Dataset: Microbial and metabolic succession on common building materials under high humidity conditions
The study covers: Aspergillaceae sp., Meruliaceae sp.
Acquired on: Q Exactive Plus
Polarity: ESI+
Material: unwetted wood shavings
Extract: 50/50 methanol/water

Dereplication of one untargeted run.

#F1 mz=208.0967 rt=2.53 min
191.070 : 1000 <C11H11O3+ (NH3 lost)>
208.097 : 611 <C11H14NO3+ precursor>
155.034 : 106
107.049 : 105 <C7H7O+>
192.074 : 77
59.049 : 55 <C3H7O+>
163.075 : 32
179.070 : 29
127.039 : 29
135.080 : 27
Ion formula C11H14NO3+; adduct and structure open.

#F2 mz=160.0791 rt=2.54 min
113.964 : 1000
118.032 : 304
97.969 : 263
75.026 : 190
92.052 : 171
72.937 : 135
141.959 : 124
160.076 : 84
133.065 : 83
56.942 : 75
No annotation.

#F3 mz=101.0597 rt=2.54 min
55.055 : 1000 <C4H7+ (CH2O2 lost)>
83.049 : 792 <C5H7O+ (H2O lost)>
56.965 : 666
101.060 : 561 <C5H9O2+ precursor>
59.049 : 404 <C3H7O+ (C2H2O lost)>
74.096 : 347
70.013 : 279
83.085 : 263
73.028 : 239 <C3H5O2+ (C2H4 lost)>
61.008 : 203
Ion C5H9O2+, likely [M+H]+ of C5H8O2; structure open.
Candidates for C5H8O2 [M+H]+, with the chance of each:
  Acetylacetone, CC(=O)CC(C)=O: 13%
  4-Oxopentanal, CC(=O)CCC=O: 11%
  Glutaraldehyde, O=CCCCC=O: 7%
  5-valerolactone, O=C1CCCCO1: 6%
  none of these: 63%

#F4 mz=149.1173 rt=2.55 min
73.065 : 1000 <C4H9O+ (C3H8O2 lost)>
59.049 : 525 <C3H7O+ (C4H10O2 lost)>
121.028 : 220
132.004 : 161
143.858 : 116
71.049 : 98 <C4H7O+ (C3H10O2 lost)>
130.966 : 85
138.964 : 72
143.870 : 58
105.033 : 51
Ion C7H17O3+, likely [M+H]+ of C7H16O3; structure open. Class: Organooxygen compounds.

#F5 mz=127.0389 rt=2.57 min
81.033 : 1000 <C5H5O+ (CH2O2 lost)>
127.039 : 246 <C6H7O3+ precursor>
81.070 : 140
71.049 : 121 <C4H7O+ (C2O2 lost)>
109.028 : 120 <C6H5O2+ (H2O lost)>
109.101 : 111
53.039 : 74 <C4H5+ (C2H2O3 lost)>
69.034 : 67 <C4H5O+ (C2H2O2 lost)>
71.013 : 61 <C3H3O2+ (C3H4O lost)>
99.044 : 53 <C5H7O2+ (CO lost)>
Ion formula C6H7O3+; adduct and structure open.

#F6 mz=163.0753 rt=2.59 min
81.033 : 1000 <C5H5O+ (C5H6O lost)>
163.075 : 768 <C10H11O2+ precursor>
105.033 : 676 <C7H5O+ (C3H6O lost)>
121.065 : 422 <C8H9O+ (C2H2O lost)>
89.060 : 387
84.960 : 348
57.070 : 239
109.028 : 197 <C6H5O2+ (C4H6 lost)>
145.065 : 170 <C10H9O+ (H2O lost)>
85.028 : 157 <C4H5O2+ (C6H6 lost)>
Ion formula C10H11O2+; adduct and structure open.

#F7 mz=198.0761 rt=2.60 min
198.076 : 1000 <C9H12NO4+ precursor>
70.065 : 151 <C4H8N+>
170.081 : 131 <C8H12NO3+ (CO lost)>
69.070 : 131 <C5H9+>
81.033 : 110 <C5H5O+>
124.075 : 110 <C7H10NO+ (C2H2O3 lost)>
137.060 : 95 <C8H9O2+ (CH3NO2 lost)>
111.117 : 59
109.028 : 46 <C6H5O2+ (C3H7NO2 lost)>
151.038 : 45 <C8H7O3+ (CH5NO lost)>
Ion formula C9H12NO4+; adduct and structure open.

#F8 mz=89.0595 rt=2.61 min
61.029 : 1000 <C2H5O2+ (C2H4 lost)>
56.965 : 143
72.044 : 142
89.060 : 50 <C4H9O2+ precursor>
70.065 : 48
72.081 : 41
Ion formula C4H9O2+; adduct and structure open. May be an in-source fragment.

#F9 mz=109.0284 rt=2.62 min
81.033 : 1000 <C5H5O+ (CO lost)>
53.039 : 124 <C4H5+ (C2O2 lost)>
72.937 : 57
82.037 : 56
67.054 : 32
77.999 : 26
88.004 : 20
Ion formula C6H5O2+; adduct and structure open. May be an in-source fragment.

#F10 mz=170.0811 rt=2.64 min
170.081 : 1000 <C8H12NO3+ precursor>
70.065 : 176 <C4H8N+>
124.076 : 174 <C7H10NO+ (CH2O2 lost)>
142.086 : 143 <C7H12NO2+ (CO lost)>
128.951 : 52
96.081 : 43 <C6H10N+ (C2H2O3 lost)>
114.091 : 35 <C6H12NO+ (C2O2 lost)>
93.070 : 32 <C7H9+ (CH3NO3 lost)>
107.085 : 30
137.023 : 23
Ion formula C8H12NO3+; adduct and structure open.

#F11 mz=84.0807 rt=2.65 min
84.081 : 1000 <C5H10N+ precursor>
56.050 : 49 <C3H6N+ (C2H4 lost)>
55.054 : 48 <C4H7+ (CH3N lost)>
69.057 : 43
82.065 : 21
67.054 : 15 <C5H7+ (NH3 lost)>
67.016 : 12
57.034 : 10
68.050 : 8 <C4H6N+ (CH4 lost)>
Ion formula C5H10N+; adduct and structure open.

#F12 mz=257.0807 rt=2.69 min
123.044 : 1000 <C7H7O2+>
119.049 : 792 <C8H7O+>
107.049 : 489 <C7H7O+>
135.044 : 403 <C8H7O2+>
95.049 : 194 <C6H7O+>
229.086 : 155 <C14H13O3+ (CO lost)>
147.044 : 112 <C9H7O2+>
239.070 : 68 <C15H11O3+ (H2O lost)>
91.054 : 63 <C7H7+>
124.047 : 45
Ion C15H13O4+, likely [M+H]+ of C15H12O4; structure open.

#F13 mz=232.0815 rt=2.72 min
186.076 : 1000 <C8H12NO4+ (CH2O2 lost)>
85.028 : 290 <C4H5O2+>
195.028 : 146
111.043 : 128 <C6H7O2+>
113.964 : 91
160.974 : 87
167.033 : 86 <C8H7O4+ (CH7NO2 lost)>
172.061 : 80 <C7H10NO4+ (C2H4O2 lost)>
139.039 : 74 <C7H7O3+ (C2H7NO3 lost)>
121.028 : 73 <C7H5O2+>
Ion formula C9H14NO6+; adduct and structure open.

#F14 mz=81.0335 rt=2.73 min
81.033 : 1000 <C5H5O+ precursor>
53.039 : 255 <C4H5+ (CO lost)>
79.054 : 38
65.994 : 24
51.023 : 9
54.042 : 6
Ion formula C5H5O+; adduct and structure open.

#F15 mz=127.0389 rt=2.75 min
81.033 : 1000 <C5H5O+ (CH2O2 lost)>
127.039 : 258 <C6H7O3+ precursor>
78.949 : 136
109.028 : 120 <C6H5O2+ (H2O lost)>
83.943 : 101
71.049 : 81 <C4H7O+ (C2O2 lost)>
109.101 : 76
76.947 : 73
81.070 : 72
69.033 : 70 <C4H5O+ (C2H2O2 lost)>
Ion formula C6H7O3+; adduct and structure open.

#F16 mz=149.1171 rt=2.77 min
73.065 : 1000 <C4H9O+ (C3H8O2 lost)>
59.049 : 569 <C3H7O+ (C4H10O2 lost)>
121.028 : 229
132.004 : 160
71.049 : 93 <C4H7O+ (C3H10O2 lost)>
130.966 : 90
105.033 : 76
104.009 : 59
89.940 : 52
122.019 : 47
Ion C7H17O3+, likely [M+H]+ of C7H16O3; structure open. Class: Organooxygen compounds.

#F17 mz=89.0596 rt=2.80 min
61.029 : 1000 <C2H5O2+ (C2H4 lost)>
72.044 : 119
56.965 : 112
70.065 : 55
89.059 : 41 <C4H9O2+ precursor>
72.081 : 39
Ion formula C4H9O2+; adduct and structure open. May be an in-source fragment.

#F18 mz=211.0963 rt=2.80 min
167.070 : 1000 <C9H11O3+ (C2H4O lost)>
81.033 : 670 <C5H5O+>
149.060 : 569 <C9H9O2+ (C2H6O2 lost)>
181.086 : 461 <C10H13O3+ (CH2O lost)>
109.028 : 374 <C6H5O2+>
121.065 : 151 <C8H9O+ (C3H6O3 lost)>
127.039 : 93 <C6H7O3+ (C5H8O lost)>
211.096 : 78 <C11H15O4+ precursor>
93.070 : 72 <C7H9+>
168.074 : 66
Ion formula C11H15O4+; adduct and structure open.

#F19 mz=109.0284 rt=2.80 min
81.033 : 1000 <C5H5O+ (CO lost)>
53.039 : 126 <C4H5+ (C2O2 lost)>
72.937 : 58
82.037 : 52
67.054 : 25
Ion formula C6H5O2+; adduct and structure open. May be an in-source fragment.

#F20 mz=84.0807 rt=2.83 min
84.081 : 1000 <C5H10N+ precursor>
56.050 : 53 <C3H6N+ (C2H4 lost)>
69.057 : 29
55.054 : 21 <C4H7+ (CH3N lost)>
82.065 : 16
81.879 : 15
67.054 : 13 <C5H7+ (NH3 lost)>
57.034 : 10
74.899 : 10
Ion formula C5H10N+; adduct and structure open.

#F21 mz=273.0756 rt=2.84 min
135.044 : 1000 <C8H7O2+>
139.039 : 569 <C7H7O3+>
123.044 : 430 <C7H7O2+>
111.044 : 291 <C6H7O2+>
163.039 : 250 <C9H7O3+>
107.049 : 229 <C7H7O+>
255.065 : 98 <C15H11O4+ (H2O lost)>
119.049 : 89 <C8H7O+>
245.081 : 89 <C14H13O4+ (CO lost)>
199.075 : 89 <C13H11O2+ (C2H2O3 lost)>
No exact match. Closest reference: Dihydrodaidzein, O=C1c2ccc(O)cc2OCC1c1ccc(O)cc1 ([M+H]+ 257.0808), shifted by +15.9949 (+O). Ion C15H13O5+, neutral C15H12O5. Reads as an extra oxygen (hydroxylated or oxidized form). Treat the relationship as a lead only.

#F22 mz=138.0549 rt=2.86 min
121.028 : 1000 <C7H5O2+ (NH3 lost)>
138.055 : 504 <C7H8NO2+ precursor>
95.049 : 278 <C6H7O+ (HNCO lost)>
122.031 : 70
111.044 : 56
84.960 : 42
56.965 : 39
83.049 : 34
93.070 : 32
81.070 : 24
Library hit: salicylamide; C7H7NO2; [M+H]+; O=C(N)c1ccccc1O. Class: Benzenoids > Phenols.

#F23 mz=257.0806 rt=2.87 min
123.044 : 1000 <C7H7O2+>
119.049 : 713 <C8H7O+>
107.049 : 474 <C7H7O+>
135.044 : 384 <C8H7O2+>
95.049 : 222 <C6H7O+>
147.044 : 153 <C9H7O2+>
229.086 : 152 <C14H13O3+ (CO lost)>
239.069 : 137 <C15H11O3+ (H2O lost)>
211.075 : 70 <C14H11O2+ (CH2O2 lost)>
163.039 : 53 <C9H7O3+ (C6H6O lost)>
Ion C15H13O4+, likely [M+H]+ of C15H12O4; structure open.

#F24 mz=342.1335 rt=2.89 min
190.086 : 1000 <C11H12NO2+>
324.122 : 609 <C19H18NO4+ (H2O lost)>
342.133 : 560 <C19H20NO5+ precursor>
206.081 : 447 <C11H12NO3+>
75.026 : 336
220.098 : 259
105.033 : 195 <C7H5O+>
192.102 : 184 <C11H14NO2+>
163.076 : 83 <C10H11O2+>
135.044 : 78 <C8H7O2+>
Ion formula probably C19H20NO5+.

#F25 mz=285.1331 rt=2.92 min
167.070 : 1000 <C9H11O3+>
181.086 : 660 <C10H13O3+>
149.059 : 386 <C9H9O2+>
211.097 : 208 <C11H15O4+ (C3H6O2 lost)>
161.096 : 196 <C11H13O+>
121.028 : 190 <C7H5O2+>
121.064 : 164 <C8H9O+>
160.976 : 72
63.000 : 72
125.000 : 67
Ion C14H21O6+, likely [M+H]+ of C14H20O6; structure open.

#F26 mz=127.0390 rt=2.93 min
127.039 : 1000 <C6H7O3+ precursor>
81.033 : 994 <C5H5O+ (CH2O2 lost)>
81.070 : 164
109.101 : 159
109.028 : 94 <C6H5O2+ (H2O lost)>
71.049 : 86 <C4H7O+ (C2O2 lost)>
69.034 : 64 <C4H5O+ (C2H2O2 lost)>
53.039 : 64 <C4H5+ (C2H2O3 lost)>
71.013 : 58 <C3H3O2+ (C3H4O lost)>
67.054 : 51
Ion formula C6H7O3+; adduct and structure open.

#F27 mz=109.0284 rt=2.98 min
81.033 : 1000 <C5H5O+ (CO lost)>
53.039 : 125 <C4H5+ (C2O2 lost)>
82.037 : 50
67.054 : 42
72.937 : 38
87.004 : 34
77.999 : 31
88.004 : 26
Ion formula C6H5O2+; adduct and structure open. May be an in-source fragment.

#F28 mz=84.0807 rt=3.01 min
84.081 : 1000 <C5H10N+ precursor>
56.050 : 66 <C3H6N+ (C2H4 lost)>
69.057 : 60
55.054 : 45 <C4H7+ (CH3N lost)>
82.065 : 24
67.016 : 20
67.054 : 15 <C5H7+ (NH3 lost)>
56.965 : 13
80.011 : 12
Ion formula C5H10N+; adduct and structure open.

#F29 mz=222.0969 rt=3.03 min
169.049 : 1000 <C8H9O4+ (2 H2O + NH3 lost)>
141.054 : 457 <C7H9O3+ (CH7NO3 lost)>
149.023 : 365
123.044 : 271 <C7H7O2+ (CH9NO4 lost)>
187.060 : 108 <C8H11O5+ (H2O + NH3 lost)>
95.049 : 77 <C6H7O+>
151.039 : 62 <C8H7O3+ (H9NO3 lost)>
170.053 : 55
177.055 : 39
97.065 : 35
Ion C8H16NO6+, likely [M+NH4]+ of C8H12O6; structure open.

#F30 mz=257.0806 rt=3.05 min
123.044 : 1000 <C7H7O2+>
119.049 : 862 <C8H7O+>
107.049 : 518 <C7H7O+>
135.044 : 425 <C8H7O2+>
95.049 : 236 <C6H7O+>
147.044 : 136 <C9H7O2+>
229.087 : 120 <C14H13O3+ (CO lost)>
239.071 : 87 <C15H11O3+ (H2O lost)>
211.076 : 57 <C14H11O2+ (CH2O2 lost)>
91.054 : 54 <C7H7+>
Ion C15H13O4+, likely [M+H]+ of C15H12O4; structure open.

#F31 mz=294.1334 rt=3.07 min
128.071 : 1000 <C6H10NO2+>
100.076 : 181 <C5H10NO+>
157.050 : 134 <C7H9O4+>
129.074 : 31
130.934 : 30
115.039 : 28
129.018 : 27
123.953 : 23
130.942 : 23
130.926 : 21
Ion C15H20NO5+, likely [M+H]+ of C15H19NO5; structure open.

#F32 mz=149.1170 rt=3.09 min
73.065 : 1000 <C4H9O+ (C3H8O2 lost)>
59.049 : 550 <C3H7O+ (C4H10O2 lost)>
121.028 : 233
132.003 : 149
130.966 : 114
105.033 : 84
71.049 : 83 <C4H7O+ (C3H10O2 lost)>
89.940 : 75
104.009 : 60
113.059 : 51
Ion C7H17O3+, likely [M+H]+ of C7H16O3; structure open. Class: Organooxygen compounds.

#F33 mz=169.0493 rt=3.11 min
67.054 : 1000 <C5H7+>
95.049 : 925 <C6H7O+ (C2H2O3 lost)>
123.044 : 889 <C7H7O2+ (CH2O2 lost)>
141.054 : 509 <C7H9O3+ (CO lost)>
151.039 : 336 <C8H7O3+ (H2O lost)>
97.065 : 328 <C6H9O+ (C2O3 lost)>
79.054 : 210 <C6H7+ (C2H2O4 lost)>
71.049 : 207 <C4H7O+ (C4H2O3 lost)>
107.085 : 148
169.049 : 137 <C8H9O4+ precursor>
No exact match. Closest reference: Cantharidin, CC12C(=O)OC(=O)C1(C)C1CCC2O1 ([M+H]+ 197.0808), shifted by -28.0313 (-C2H4). Ion C8H9O4+, neutral C8H8O4. The scaffold is a hypothesis.

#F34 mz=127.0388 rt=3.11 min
81.033 : 1000 <C5H5O+ (CH2O2 lost)>
127.039 : 408 <C6H7O3+ precursor>
81.070 : 156
109.101 : 136
109.028 : 102 <C6H5O2+ (H2O lost)>
71.049 : 84 <C4H7O+ (C2O2 lost)>
69.034 : 81 <C4H5O+ (C2H2O2 lost)>
71.013 : 65 <C3H3O2+ (C3H4O lost)>
53.039 : 62 <C4H5+ (C2H2O3 lost)>
67.054 : 54
Ion formula C6H7O3+; adduct and structure open. May be an in-source fragment.

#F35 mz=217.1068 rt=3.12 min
155.070 : 1000 <C8H11O3+ (C2H6O2 lost)>
173.081 : 855 <C8H13O4+ (C2H4O lost)>
217.107 : 605 <C10H17O5+ precursor>
111.044 : 604 <C6H7O2+>
83.049 : 221 <C5H7O+>
69.070 : 199 <C5H9+>
101.059 : 141 <C5H9O2+>
111.117 : 90 <C8H15+>
199.096 : 86 <C10H15O4+ (H2O lost)>
156.073 : 63
Ion formula C10H17O5+; adduct and structure open.

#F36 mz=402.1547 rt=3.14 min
116.070 : 1000 <C5H10NO2+>
151.039 : 883 <C8H7O3+>
107.049 : 265 <C7H7O+>
70.065 : 234 <C4H8N+>
269.081 : 74 <C16H13O4+>
163.038 : 56 <C9H7O3+>
149.060 : 48 <C9H9O2+>
251.071 : 25
152.043 : 25
117.074 : 22
Level 4: C21H24NO7+.

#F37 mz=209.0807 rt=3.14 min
59.049 : 1000 <C3H7O+>
177.055 : 913 <C10H9O3+ (CH4O lost)>
121.065 : 882 <C8H9O+ (C3H4O3 lost)>
149.060 : 867 <C9H9O2+ (C2H4O2 lost)>
84.960 : 631
165.066 : 476
191.070 : 398 <C11H11O3+ (H2O lost)>
129.018 : 303 <C5H5O4+ (C6H8 lost)>
209.081 : 284 <C11H13O4+ precursor>
107.049 : 277 <C7H7O+>
Ion formula C11H13O4+; adduct and structure open.

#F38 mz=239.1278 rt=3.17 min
105.033 : 1000 <C7H5O+>
163.075 : 726 <C10H11O2+ (C3H8O2 lost)>
59.049 : 317 <C3H7O+>
91.054 : 159 <C7H7+>
221.083 : 149
220.098 : 77
89.060 : 48 <C4H9O2+>
149.059 : 47 <C9H9O2+ (C4H10O2 lost)>
151.039 : 42 <C8H7O3+ (C5H12O lost)>
113.042 : 41
Ion C13H19O4+, likely [M+H]+ of C13H18O4; structure open.
Candidates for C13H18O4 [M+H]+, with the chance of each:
  2-[2-(2-methoxyethoxy)ethoxy]-1-phenylethanone, COCCOCCOCC(=O)c1ccccc1: 14%
  1-(2-hydroxypropoxy)propan-2-yl benzoate, CC(O)COCC(C)OC(=O)c1ccccc1: 9%
  none of these: 77%
